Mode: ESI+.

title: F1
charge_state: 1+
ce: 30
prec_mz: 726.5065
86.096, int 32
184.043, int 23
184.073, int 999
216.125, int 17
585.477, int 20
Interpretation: [M+H]+ of PC 32:4, C40H72NO8P (rule-based lipid annotation). Sum composition; the individual chains are not resolved. It comes off at 6.4 min.
Peaks:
m/z 184.073 C5H15NO4P+

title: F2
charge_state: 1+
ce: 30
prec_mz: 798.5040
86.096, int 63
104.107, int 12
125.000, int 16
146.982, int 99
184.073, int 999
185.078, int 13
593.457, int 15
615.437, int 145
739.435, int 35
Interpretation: Composition C44H74NNaO8P+; not identified further. Class: Glycerophospholipids. Estimated probability 0.97. It comes off at 6.4 min.
Peaks:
m/z 146.982 C2H5NaO4P+
m/z 86.096 C5H12N+

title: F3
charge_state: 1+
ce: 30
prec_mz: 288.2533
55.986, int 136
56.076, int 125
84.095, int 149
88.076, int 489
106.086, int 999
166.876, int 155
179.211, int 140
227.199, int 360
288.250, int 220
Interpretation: Lauryl diethanolamide, CCCCCCCCCCCC(=O)N(CCO)CCO or a close isomer (C16H33NO3, [M+H]+). Class: Fatty Acyls. Estimated probability 0.96. It comes off at 6.4 min.
Ranked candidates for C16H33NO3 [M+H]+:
0.15 Lauryl diethanolamide, CCCCCCCCCCCC(=O)N(CCO)CCO
0.85 none of these
Peaks:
m/z 288.250 precursor
m/z 227.199 C14H27O2+ (loss of C2H7NO)
m/z 106.086 C4H12NO2+ (loss of C12H22O)
m/z 88.076 C4H10NO+

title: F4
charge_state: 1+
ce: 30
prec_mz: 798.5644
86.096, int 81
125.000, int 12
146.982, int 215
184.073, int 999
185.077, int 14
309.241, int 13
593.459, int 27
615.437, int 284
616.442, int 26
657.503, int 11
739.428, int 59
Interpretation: Lipid PC 36:4;O (C44H80NO9P, [M+H]+); chains and positions are not fixed. Estimated probability 0.92. It comes off at 6.4 min.
Peaks:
m/z 615.437 C34H64O7P+ (loss of C10H17NO2)
m/z 184.073 C5H15NO4P+
m/z 86.096 C5H12N+

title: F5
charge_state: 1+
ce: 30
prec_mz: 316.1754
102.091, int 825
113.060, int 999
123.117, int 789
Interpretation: Composition C15H26NO6+; not identified further. Estimated probability 0.90. It comes off at 6.4 min.
Peaks:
m/z 123.117 C9H15+ (loss of C6H11NO6)
m/z 113.060 C6H9O2+
m/z 102.091 C5H12NO+

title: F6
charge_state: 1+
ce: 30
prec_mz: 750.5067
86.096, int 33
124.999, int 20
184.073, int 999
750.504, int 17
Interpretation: C42H73NO8P+; most likely C42H72NO8P as [M+H]+. No structure assigned. Class: Glycerophospholipids. Estimated probability 0.94. It comes off at 6.3 min.
Peaks:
m/z 750.504 precursor
m/z 184.073 C5H15NO4P+

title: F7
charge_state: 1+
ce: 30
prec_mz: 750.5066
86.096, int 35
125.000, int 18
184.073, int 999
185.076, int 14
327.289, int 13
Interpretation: PC 34:6, C42H72NO8P, [M+H]+; phosphatidylcholine by its class-specific fragments. It comes off at 6.4 min.
Peaks:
m/z 184.073 C5H15NO4P+

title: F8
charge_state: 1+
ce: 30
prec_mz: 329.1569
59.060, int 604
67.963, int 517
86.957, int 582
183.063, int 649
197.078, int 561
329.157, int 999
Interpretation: Unknown. It comes off at 6.4 min.

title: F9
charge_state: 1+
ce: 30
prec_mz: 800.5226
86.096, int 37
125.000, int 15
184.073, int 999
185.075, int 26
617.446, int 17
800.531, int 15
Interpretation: phosphatidylcholine; PC 38:9; C46H74NO8P; [M+H]+. Sum composition; the individual chains are not resolved. It comes off at 6.4 min.
Peaks:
m/z 184.073 C5H15NO4P+

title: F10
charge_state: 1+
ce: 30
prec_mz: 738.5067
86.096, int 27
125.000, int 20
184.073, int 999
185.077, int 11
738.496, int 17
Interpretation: C41H73NO8P+; most likely C41H72NO8P as [M+H]+. No structure assigned. Class: Glycerophospholipids. Estimated probability 0.99. It comes off at 6.3 min.
Peaks:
m/z 184.073 C5H15NO4P+

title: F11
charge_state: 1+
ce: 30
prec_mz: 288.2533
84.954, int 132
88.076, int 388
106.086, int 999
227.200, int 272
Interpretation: Lauryl diethanolamide, CCCCCCCCCCCC(=O)N(CCO)CCO or a close isomer (C16H33NO3, [M+H]+). Estimated probability 0.99. It comes off at 6.3 min.
Ranked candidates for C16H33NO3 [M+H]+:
0.16 Lauryl diethanolamide, CCCCCCCCCCCC(=O)N(CCO)CCO
0.84 none of these
Peaks:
m/z 227.200 C14H27O2+ (loss of C2H7NO)
m/z 106.086 C4H12NO2+ (loss of C12H22O)
m/z 88.076 C4H10NO+

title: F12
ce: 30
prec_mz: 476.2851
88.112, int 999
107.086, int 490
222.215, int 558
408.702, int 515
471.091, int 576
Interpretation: No confident match or formula. It comes off at 6.4 min.

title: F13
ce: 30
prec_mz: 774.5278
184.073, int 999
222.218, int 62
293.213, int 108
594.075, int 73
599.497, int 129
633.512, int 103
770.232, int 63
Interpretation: Not annotated. It comes off at 6.4 min.

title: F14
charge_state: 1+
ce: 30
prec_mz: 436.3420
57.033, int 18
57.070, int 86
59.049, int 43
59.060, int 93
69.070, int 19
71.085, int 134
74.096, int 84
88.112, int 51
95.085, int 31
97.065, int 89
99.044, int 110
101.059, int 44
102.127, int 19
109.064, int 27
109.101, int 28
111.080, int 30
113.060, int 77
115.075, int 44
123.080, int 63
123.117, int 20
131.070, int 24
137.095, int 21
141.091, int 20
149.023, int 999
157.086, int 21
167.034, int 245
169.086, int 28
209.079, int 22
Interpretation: C26H46NO4+; most likely C26H42O4 as [M+NH4]+. No structure assigned. Estimated probability 0.94. It comes off at 6.4 min.
Peaks:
m/z 167.034 C8H7O4+
m/z 149.023 C8H5O3+
m/z 123.080 C8H11O+
m/z 115.075 C6H11O2+
m/z 113.060 C6H9O2+
m/z 101.059 C5H9O2+
m/z 99.044 C5H7O2+
m/z 97.065 C6H9O+
m/z 71.085 C5H11+
m/z 59.049 C3H7O+
m/z 57.070 C4H9+

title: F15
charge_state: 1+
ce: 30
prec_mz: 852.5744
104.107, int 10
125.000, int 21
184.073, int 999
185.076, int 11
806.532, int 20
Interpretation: Composition C47H83NO10P+; not identified further. Estimated probability 0.98. It comes off at 6.4 min.
Peaks:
m/z 184.073 C5H15NO4P+

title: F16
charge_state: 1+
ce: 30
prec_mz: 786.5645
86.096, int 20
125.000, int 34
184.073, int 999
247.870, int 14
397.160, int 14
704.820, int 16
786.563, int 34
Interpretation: Tentative composition C43H81NO9P+. It comes off at 6.4 min.
Peaks:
m/z 786.563 precursor
m/z 184.073 C5H15NO4P+

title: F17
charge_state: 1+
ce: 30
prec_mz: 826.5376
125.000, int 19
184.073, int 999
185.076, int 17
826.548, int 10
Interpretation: Lipid PC 40:10 (C48H76NO8P, [M+H]+); chains and positions are not fixed. Estimated probability 0.99. It comes off at 6.4 min.
Peaks:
m/z 184.073 C5H15NO4P+

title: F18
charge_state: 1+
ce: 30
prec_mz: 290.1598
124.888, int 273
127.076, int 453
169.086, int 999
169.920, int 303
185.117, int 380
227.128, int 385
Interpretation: C13H24NO6+; most likely C13H20O6 as [M+NH4]+. No structure assigned. Estimated probability 0.91. It comes off at 6.3 min.
Peaks:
m/z 227.128 C12H19O4+ (loss of CH5NO2)
m/z 185.117 C10H17O3+ (loss of C3H7NO3)
m/z 169.086 C9H13O3+ (loss of C4H11NO3)
m/z 127.076 C7H11O2+ (loss of C6H13NO4)

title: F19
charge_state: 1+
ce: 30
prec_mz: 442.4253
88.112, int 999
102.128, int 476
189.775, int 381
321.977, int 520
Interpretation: Composition C27H56NO3+; not identified further. Estimated probability 0.94. It comes off at 6.4 min.
Peaks:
m/z 102.128 C6H16N+
m/z 88.112 C5H14N+

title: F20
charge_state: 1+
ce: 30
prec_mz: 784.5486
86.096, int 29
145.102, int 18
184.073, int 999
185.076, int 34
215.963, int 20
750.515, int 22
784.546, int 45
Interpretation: Tentative composition C43H79NO9P+. It comes off at 6.3 min.
Peaks:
m/z 784.546 precursor
m/z 184.073 C5H15NO4P+

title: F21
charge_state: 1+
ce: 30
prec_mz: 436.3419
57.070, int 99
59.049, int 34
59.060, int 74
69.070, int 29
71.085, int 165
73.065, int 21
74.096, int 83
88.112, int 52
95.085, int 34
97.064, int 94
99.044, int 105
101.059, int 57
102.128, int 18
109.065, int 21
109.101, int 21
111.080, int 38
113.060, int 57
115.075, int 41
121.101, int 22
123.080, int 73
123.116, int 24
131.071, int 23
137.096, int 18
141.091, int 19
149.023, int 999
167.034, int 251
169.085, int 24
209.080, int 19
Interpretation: C26H46NO4+; most likely C26H42O4 as [M+NH4]+. No structure assigned. Class: Benzene and substituted derivatives. Estimated probability 0.94. It comes off at 6.5 min.
Peaks:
m/z 167.034 C8H7O4+
m/z 149.023 C8H5O3+
m/z 123.080 C8H11O+
m/z 115.075 C6H11O2+
m/z 113.060 C6H9O2+
m/z 101.059 C5H9O2+
m/z 99.044 C5H7O2+
m/z 97.064 C6H9O+
m/z 71.085 C5H11+
m/z 57.070 C4H9+

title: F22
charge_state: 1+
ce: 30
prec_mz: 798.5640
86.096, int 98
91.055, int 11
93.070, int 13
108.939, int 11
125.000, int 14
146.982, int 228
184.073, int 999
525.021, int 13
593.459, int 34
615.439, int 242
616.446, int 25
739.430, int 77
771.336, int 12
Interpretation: Lipid PC 36:4;O (C44H80NO9P, [M+H]+); chains and positions are not fixed. Estimated probability 0.93. It comes off at 6.3 min.
Peaks:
m/z 615.439 C34H64O7P+ (loss of C10H17NO2)
m/z 184.073 C5H15NO4P+
m/z 86.096 C5H12N+

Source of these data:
Instrument: Thermo Orbitrap ID-X Tribrid
Study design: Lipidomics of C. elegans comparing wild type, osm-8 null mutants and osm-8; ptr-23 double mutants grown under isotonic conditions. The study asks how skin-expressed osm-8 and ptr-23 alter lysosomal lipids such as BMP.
Method: positive mode lipidomics, C18
Run type: pooled QC
This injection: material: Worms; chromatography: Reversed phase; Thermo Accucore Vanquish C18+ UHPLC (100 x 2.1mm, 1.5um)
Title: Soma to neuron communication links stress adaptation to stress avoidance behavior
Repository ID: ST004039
